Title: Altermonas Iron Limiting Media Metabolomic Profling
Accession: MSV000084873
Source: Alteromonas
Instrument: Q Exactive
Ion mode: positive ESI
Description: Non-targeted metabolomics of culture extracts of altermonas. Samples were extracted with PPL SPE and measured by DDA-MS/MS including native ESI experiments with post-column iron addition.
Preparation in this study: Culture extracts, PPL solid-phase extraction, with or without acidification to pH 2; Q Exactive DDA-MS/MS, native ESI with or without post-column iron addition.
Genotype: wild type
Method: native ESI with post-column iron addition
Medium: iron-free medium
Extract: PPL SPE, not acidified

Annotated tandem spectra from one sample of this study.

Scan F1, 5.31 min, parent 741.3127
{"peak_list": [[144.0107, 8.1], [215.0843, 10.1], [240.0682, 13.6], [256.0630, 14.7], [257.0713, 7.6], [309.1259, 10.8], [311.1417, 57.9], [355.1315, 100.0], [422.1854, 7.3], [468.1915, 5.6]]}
Unknown.

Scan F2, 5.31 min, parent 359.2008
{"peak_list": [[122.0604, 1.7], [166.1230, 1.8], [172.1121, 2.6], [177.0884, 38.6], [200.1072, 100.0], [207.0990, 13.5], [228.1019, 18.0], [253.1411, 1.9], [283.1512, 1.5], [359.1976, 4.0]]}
No annotation.

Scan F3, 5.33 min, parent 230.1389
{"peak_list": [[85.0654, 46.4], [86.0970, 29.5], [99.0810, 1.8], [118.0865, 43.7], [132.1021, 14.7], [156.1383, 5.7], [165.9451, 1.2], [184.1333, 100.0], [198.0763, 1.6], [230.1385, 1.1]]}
Likely formula C11H19NO4 ([M+H]+, ion C11H20NO4+). Likely class: Carboxylic acids and derivatives. Estimated probability 0.99.
Structure candidates for C11H19NO4 [M+H]+, most likely first: 3-methyl-2-(5-oxohexanoylamino)butanoic acid, CC(=O)CCCC(=O)NC(C(=O)O)C(C)C, p=0.15; CCC(C)C(=O)C(=O)NC(C(=O)O)C(C)C (in silico), p=0.06; 3-methyl-2-[(4-methyl-2-oxopentanoyl)amino]butanoic acid, CC(C)CC(=O)C(=O)NC(C(=O)O)C(C)C (in silico), p=0.03; not listed, p=0.76
Peak assignments: 230.1385 C11H20NO4+ precursor; 184.1333 C10H18NO2+; 156.1383 C9H18NO+; 132.1021 C6H14NO2+; 118.0865 C5H12NO2+; 86.0970 C5H12N+; 85.0654 C5H9O+

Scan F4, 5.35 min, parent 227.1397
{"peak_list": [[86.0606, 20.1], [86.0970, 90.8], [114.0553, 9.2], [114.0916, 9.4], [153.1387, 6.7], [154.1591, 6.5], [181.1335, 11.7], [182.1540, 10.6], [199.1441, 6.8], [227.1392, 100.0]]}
Composition C11H19N2O3+; not identified further. Likely class: Carboxylic acids and derivatives. Estimated probability 1.00.
Peak assignments: 227.1392 C11H19N2O3+ precursor; 199.1441 C10H19N2O2+; 181.1335 C10H17N2O+; 153.1387 C9H17N2+; 114.0916 C6H12NO+; 114.0553 C5H8NO2+; 86.0970 C5H12N+; 86.0606 C4H8NO+

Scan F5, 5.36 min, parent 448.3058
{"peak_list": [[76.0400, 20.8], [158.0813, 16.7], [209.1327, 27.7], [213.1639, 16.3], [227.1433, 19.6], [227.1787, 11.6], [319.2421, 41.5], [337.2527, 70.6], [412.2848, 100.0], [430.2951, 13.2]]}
Composition C26H42NO5+; not identified further. Likely class: Steroids and steroid derivatives. Estimated probability 1.00.
Peak assignments: 430.2951 C26H40NO4+; 412.2848 C26H38NO3+; 337.2527 C24H33O+; 319.2421 C24H31+; 227.1433 C16H19O+; 213.1639 C16H21+; 209.1327 C16H17+; 158.0813 C7H12NO3+; 76.0400 C2H6NO2+

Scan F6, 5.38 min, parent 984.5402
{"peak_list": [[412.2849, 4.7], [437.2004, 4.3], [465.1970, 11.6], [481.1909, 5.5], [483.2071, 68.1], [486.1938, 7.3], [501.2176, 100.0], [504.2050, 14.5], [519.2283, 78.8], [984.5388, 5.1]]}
No confident match or formula.

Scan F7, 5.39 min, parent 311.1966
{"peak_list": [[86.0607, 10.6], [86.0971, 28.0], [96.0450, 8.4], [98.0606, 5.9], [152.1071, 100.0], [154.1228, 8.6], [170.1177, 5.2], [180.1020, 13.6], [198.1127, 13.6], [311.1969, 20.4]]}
Composition C16H27N2O4+; not identified further. Estimated probability 0.98.
Peak assignments: 311.1969 C16H27N2O4+ precursor; 198.1127 C10H16NO3+; 180.1020 C10H14NO2+; 170.1177 C9H16NO2+; 154.1228 C9H16NO+; 152.1071 C9H14NO+; 98.0606 C5H8NO+; 96.0450 C5H6NO+; 86.0971 C5H12N+; 86.0607 C4H8NO+

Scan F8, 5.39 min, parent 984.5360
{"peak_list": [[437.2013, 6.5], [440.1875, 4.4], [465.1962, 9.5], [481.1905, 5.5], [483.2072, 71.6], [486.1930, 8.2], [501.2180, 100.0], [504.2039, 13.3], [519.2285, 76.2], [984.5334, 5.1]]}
Unassigned.

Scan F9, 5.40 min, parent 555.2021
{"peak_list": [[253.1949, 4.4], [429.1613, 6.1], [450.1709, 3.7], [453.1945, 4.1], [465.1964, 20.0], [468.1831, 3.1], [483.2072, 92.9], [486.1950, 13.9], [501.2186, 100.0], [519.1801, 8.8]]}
Not annotated.

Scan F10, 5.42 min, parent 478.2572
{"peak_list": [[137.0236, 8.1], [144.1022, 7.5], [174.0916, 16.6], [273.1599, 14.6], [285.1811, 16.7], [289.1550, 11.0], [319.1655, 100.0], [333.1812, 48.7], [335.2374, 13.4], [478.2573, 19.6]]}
Likely formula C24H35N3O7 ([M+H]+, ion C24H36N3O7+). Likely class: Carboxylic acids and derivatives. Estimated probability 0.92.
Peak assignments: 478.2573 C24H36N3O7+ precursor; 335.2374 C22H29N3+•; 333.1812 C18H25N2O4+; 319.1655 C17H23N2O4+; 289.1550 C16H21N2O3+; 285.1811 C14H25N2O4+; 273.1599 C16H21N2O2+; 174.0916 C11H12NO+; 144.1022 C7H14NO2+; 137.0236 C7H5O3+

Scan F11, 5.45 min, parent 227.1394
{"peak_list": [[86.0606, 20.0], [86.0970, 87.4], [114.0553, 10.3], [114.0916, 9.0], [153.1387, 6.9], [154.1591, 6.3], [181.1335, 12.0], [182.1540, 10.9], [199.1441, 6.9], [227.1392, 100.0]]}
Composition C11H19N2O3+; not identified further. Estimated probability 1.00.
Peak assignments: 227.1392 C11H19N2O3+ precursor; 199.1441 C10H19N2O2+; 181.1335 C10H17N2O+; 153.1387 C9H17N2+; 114.0916 C6H12NO+; 114.0553 C5H8NO2+; 86.0970 C5H12N+; 86.0606 C4H8NO+

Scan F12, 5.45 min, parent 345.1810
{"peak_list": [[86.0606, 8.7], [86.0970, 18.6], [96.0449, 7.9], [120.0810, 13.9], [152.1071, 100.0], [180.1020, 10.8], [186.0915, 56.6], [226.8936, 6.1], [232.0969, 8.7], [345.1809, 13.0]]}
Likely formula C19H24N2O4 ([M+H]+, ion C19H25N2O4+). Likely class: Carboxylic acids and derivatives. Estimated probability 0.84.
Peak assignments: 345.1809 C19H25N2O4+ precursor; 232.0969 C13H14NO3+; 186.0915 C12H12NO+; 180.1020 C10H14NO2+; 152.1071 C9H14NO+; 120.0810 C8H10N+; 96.0449 C5H6NO+; 86.0970 C5H12N+; 86.0606 C4H8NO+

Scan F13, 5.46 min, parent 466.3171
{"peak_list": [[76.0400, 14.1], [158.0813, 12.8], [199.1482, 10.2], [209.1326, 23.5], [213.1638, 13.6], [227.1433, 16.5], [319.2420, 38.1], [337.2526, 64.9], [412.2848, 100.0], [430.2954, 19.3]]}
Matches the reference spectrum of glycocholic acid. Formula C26H43NO6, ion [M+H]+, structure CC(CCC(=O)NCC(=O)O)C1CCC2C3C(O)CC4CC(O)CCC4(C)C3CC(O)C12C. Regioisomers cannot be ruled out by MS2.
Peak assignments: 430.2954 C26H40NO4+; 412.2848 C26H38NO3+; 337.2526 C24H33O+; 319.2420 C24H31+; 227.1433 C16H19O+; 213.1638 C16H21+; 209.1326 C16H17+; 199.1482 C15H19+; 158.0813 C7H12NO3+ from *C(C)CCC(=O)NCC(=O)O; 76.0400 C2H6NO2+

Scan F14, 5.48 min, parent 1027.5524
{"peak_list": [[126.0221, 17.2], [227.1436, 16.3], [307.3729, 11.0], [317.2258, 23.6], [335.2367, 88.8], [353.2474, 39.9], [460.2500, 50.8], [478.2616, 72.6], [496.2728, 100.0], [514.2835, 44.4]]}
Unassigned.

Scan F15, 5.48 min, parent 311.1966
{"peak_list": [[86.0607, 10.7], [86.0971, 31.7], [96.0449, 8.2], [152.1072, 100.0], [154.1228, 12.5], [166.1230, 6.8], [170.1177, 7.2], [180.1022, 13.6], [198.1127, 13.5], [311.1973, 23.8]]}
Composition C16H27N2O4+; not identified further. Likely class: Carboxylic acids and derivatives. Estimated probability 0.98.
Peak assignments: 311.1973 C16H27N2O4+ precursor; 198.1127 C10H16NO3+; 180.1022 C10H14NO2+; 170.1177 C9H16NO2+; 166.1230 C10H16NO+; 154.1228 C9H16NO+; 152.1072 C9H14NO+; 96.0449 C5H6NO+; 86.0971 C5H12N+; 86.0607 C4H8NO+

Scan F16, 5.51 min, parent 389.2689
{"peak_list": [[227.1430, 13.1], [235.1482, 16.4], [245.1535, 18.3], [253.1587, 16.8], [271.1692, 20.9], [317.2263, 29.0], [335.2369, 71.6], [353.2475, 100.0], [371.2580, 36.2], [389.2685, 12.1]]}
Composition C24H37O4+; not identified further. Likely class: Steroids and steroid derivatives. Estimated probability 1.00.
Peak assignments: 389.2685 C24H37O4+ precursor; 371.2580 C24H35O3+; 353.2475 C24H33O2+; 335.2369 C24H31O+; 317.2263 C24H29+; 271.1692 C18H23O2+; 245.1535 C16H21O2+; 227.1430 C16H19O+

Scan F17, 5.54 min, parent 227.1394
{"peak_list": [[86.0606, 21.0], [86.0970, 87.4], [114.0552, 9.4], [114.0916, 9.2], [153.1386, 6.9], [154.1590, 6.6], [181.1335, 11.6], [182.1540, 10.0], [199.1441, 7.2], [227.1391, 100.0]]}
Composition C11H19N2O3+; not identified further. Likely class: Carboxylic acids and derivatives. Estimated probability 1.00.
Peak assignments: 227.1391 C11H19N2O3+ precursor; 199.1441 C10H19N2O2+; 181.1335 C10H17N2O+; 153.1386 C9H17N2+; 114.0916 C6H12NO+; 114.0552 C5H8NO2+; 86.0970 C5H12N+; 86.0606 C4H8NO+

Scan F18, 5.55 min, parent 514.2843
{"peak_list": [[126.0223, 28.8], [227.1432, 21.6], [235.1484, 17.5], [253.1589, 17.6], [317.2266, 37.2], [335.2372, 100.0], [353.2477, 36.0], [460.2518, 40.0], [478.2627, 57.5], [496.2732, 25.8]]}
Composition C26H44NO7S+; not identified further. Likely class: Steroids and steroid derivatives. Estimated probability 1.00.
Peak assignments: 496.2732 C26H42NO6S+; 478.2627 C26H40NO5S+; 460.2518 C26H38NO4S+; 353.2477 C24H33O2+; 335.2372 C24H31O+; 317.2266 C24H29+; 253.1589 C18H21O+; 235.1484 C18H19+; 227.1432 C16H19O+; 126.0223 C2H8NO3S+

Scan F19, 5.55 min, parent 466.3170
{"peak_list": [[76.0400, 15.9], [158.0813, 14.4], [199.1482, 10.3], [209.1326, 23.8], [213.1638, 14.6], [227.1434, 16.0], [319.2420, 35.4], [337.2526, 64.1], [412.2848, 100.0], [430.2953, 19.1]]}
C26H43NO6, seen as [M+H]+. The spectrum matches glycocholic acid, CC12C(O)CC3C(C(O)CC4CC(O)CCC43C)C1CCC2C(C)CCC(=O)NCC(=O)O (MSI level 2). Belongs to Steroids and steroid derivatives.
Peak assignments: 430.2953 C26H40NO4+; 412.2848 C26H38NO3+; 337.2526 C24H33O+; 319.2420 C24H31+; 227.1434 C16H19O+; 213.1638 C16H21+; 209.1326 C16H17+; 199.1482 C15H19+; 158.0813 C7H12NO3+ from *C(C)CCC(=O)NCC(=O)O; 76.0400 C2H6NO2+

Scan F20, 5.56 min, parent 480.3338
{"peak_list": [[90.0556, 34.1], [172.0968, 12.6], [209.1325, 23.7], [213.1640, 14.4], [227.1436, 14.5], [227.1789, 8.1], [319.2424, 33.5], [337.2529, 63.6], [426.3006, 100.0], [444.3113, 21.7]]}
[M+H]+, C27H45NO6, CC(NC(=O)CCC(C)C1CCC2C3C(O)CC4CC(O)CCC4(C)C3CC(O)C12C)C(=O)O, Ala-CA [level 2] A positional isomer or stereoisomer could give the same spectrum.
Peak assignments: 444.3113 C27H42NO4+; 426.3006 C27H40NO3+; 337.2529 C24H33O+; 319.2424 C24H31+; 227.1789 C17H23+; 227.1436 C16H19O+; 213.1640 C16H21+; 209.1325 C16H17+; 172.0968 C8H14NO3+ from *C(C)CCC(=O)NC(C)C(=O)O; 90.0556 C3H8NO2+

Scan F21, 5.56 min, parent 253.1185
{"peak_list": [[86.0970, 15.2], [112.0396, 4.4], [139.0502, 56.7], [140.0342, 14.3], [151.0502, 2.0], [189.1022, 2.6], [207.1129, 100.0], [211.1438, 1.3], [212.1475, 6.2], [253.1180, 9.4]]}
Likely formula C12H16N2O4 ([M+H]+, ion C12H17N2O4+). Estimated probability 0.96.
Structure candidates for C12H16N2O4 [M+H]+, most likely first: CCC(C)C(NC(=O)c1ncccc1O)C(=O)O, p=0.16; not listed, p=0.84
Peak assignments: 253.1180 C12H17N2O4+ precursor; 207.1129 C11H15N2O2+; 140.0342 C6H6NO3+; 139.0502 C6H7N2O2+; 112.0396 C5H6NO2+; 86.0970 C5H12N+

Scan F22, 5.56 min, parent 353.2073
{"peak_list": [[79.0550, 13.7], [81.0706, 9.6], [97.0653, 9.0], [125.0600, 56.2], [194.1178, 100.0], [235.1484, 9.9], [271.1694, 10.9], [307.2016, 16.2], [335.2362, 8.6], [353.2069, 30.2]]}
Likely formula C18H28N2O5 ([M+H]+, ion C18H29N2O5+). Likely class: Carboxylic acids and derivatives. Estimated probability 0.93.
Peak assignments: 353.2069 C18H29N2O5+ precursor; 307.2016 C17H27N2O3+; 194.1178 C11H16NO2+; 125.0600 C7H9O2+; 97.0653 C6H9O+; 81.0706 C6H9+; 79.0550 C6H7+

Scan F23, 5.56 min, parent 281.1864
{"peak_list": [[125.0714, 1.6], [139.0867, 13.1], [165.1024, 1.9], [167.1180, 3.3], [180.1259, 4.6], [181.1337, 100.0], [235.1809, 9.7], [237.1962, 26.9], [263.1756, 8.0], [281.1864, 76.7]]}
Likely formula C15H24N2O3 ([M+H]+, ion C15H25N2O3+). Estimated probability 0.74.
Peak assignments: 281.1864 C15H25N2O3+ precursor; 263.1756 C15H23N2O2+; 237.1962 C14H25N2O+; 235.1809 C14H23N2O+; 181.1337 C10H17N2O+; 139.0867 C7H11N2O+

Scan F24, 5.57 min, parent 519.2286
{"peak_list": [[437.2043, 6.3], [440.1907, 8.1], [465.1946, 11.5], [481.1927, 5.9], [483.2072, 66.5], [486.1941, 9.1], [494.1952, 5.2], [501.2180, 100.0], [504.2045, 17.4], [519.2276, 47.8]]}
Ion C33H31N2O4+; neutral C33H30N2O4, RDBE 20; structure open.
Peak assignments: 519.2276 C33H31N2O4+ precursor; 504.2045 C32H28N2O4+•; 501.2180 C33H29N2O3+; 483.2072 C33H27N2O2+; 465.1946 C30H27NO4+•

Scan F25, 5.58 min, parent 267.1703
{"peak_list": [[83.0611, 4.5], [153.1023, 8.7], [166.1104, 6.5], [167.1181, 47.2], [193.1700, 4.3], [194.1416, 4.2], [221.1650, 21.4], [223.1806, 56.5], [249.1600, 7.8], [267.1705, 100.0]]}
Composition C14H23N2O3+; not identified further. Likely class: Diazines. Estimated probability 0.99.
Peak assignments: 267.1705 C14H23N2O3+ precursor; 249.1600 C14H21N2O2+; 223.1806 C13H23N2O+; 221.1650 C13H21N2O+; 193.1700 C12H21N2+; 167.1181 C9H15N2O+; 166.1104 C9H14N2O+•; 153.1023 C8H13N2O+; 83.0611 C4H7N2+

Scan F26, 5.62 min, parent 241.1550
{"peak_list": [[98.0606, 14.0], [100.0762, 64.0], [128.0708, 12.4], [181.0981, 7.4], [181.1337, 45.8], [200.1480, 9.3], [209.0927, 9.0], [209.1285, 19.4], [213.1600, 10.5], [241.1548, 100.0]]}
Composition C12H21N2O3+; not identified further. Likely class: Carboxylic acids and derivatives. Estimated probability 0.99.
Peak assignments: 241.1548 C12H21N2O3+ precursor; 213.1600 C11H21N2O2+; 209.1285 C11H17N2O2+; 181.1337 C10H17N2O+; 181.0981 C9H13N2O2+; 128.0708 C6H10NO2+; 100.0762 C5H10NO+; 98.0606 C5H8NO+

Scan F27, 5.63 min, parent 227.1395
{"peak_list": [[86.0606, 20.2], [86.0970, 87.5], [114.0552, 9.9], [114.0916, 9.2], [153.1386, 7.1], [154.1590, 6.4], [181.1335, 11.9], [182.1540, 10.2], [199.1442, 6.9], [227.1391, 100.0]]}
Composition C11H19N2O3+; not identified further. Likely class: Carboxylic acids and derivatives. Estimated probability 1.00.
Peak assignments: 227.1391 C11H19N2O3+ precursor; 199.1442 C10H19N2O2+; 181.1335 C10H17N2O+; 153.1386 C9H17N2+; 114.0916 C6H12NO+; 114.0552 C5H8NO2+; 86.0970 C5H12N+; 86.0606 C4H8NO+

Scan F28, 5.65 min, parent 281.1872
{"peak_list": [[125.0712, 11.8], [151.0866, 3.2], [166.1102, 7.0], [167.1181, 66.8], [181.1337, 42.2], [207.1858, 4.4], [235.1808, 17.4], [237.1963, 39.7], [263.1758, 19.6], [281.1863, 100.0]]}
Composition C15H25N2O3+; not identified further. Estimated probability 0.99.
Peak assignments: 281.1863 C15H25N2O3+ precursor; 263.1758 C15H23N2O2+; 237.1963 C14H25N2O+; 235.1808 C14H23N2O+; 207.1858 C13H23N2+; 181.1337 C10H17N2O+; 167.1181 C9H15N2O+; 166.1102 C9H14N2O+•; 151.0866 C8H11N2O+; 125.0712 C6H9N2O+

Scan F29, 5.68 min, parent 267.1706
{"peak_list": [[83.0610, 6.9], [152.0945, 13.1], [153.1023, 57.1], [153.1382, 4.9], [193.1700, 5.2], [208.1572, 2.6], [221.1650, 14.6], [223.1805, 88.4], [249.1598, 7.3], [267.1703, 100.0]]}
Composition C14H23N2O3+; not identified further. Estimated probability 0.99.
Peak assignments: 267.1703 C14H23N2O3+ precursor; 249.1598 C14H21N2O2+; 223.1805 C13H23N2O+; 221.1650 C13H21N2O+; 193.1700 C12H21N2+; 153.1382 C9H17N2+; 153.1023 C8H13N2O+; 152.0945 C8H12N2O+•; 83.0610 C4H7N2+

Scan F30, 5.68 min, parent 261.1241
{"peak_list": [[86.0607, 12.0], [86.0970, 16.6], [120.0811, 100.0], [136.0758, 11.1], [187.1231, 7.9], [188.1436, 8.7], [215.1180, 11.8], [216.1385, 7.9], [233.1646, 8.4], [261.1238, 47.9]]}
Composition C14H17N2O3+; not identified further. Likely class: Carboxylic acids and derivatives. Estimated probability 1.00.
Peak assignments: 261.1238 C14H17N2O3+ precursor; 215.1180 C13H15N2O+; 187.1231 C12H15N2+; 136.0758 C8H10NO+; 120.0811 C8H10N+; 86.0970 C5H12N+; 86.0607 C4H8NO+
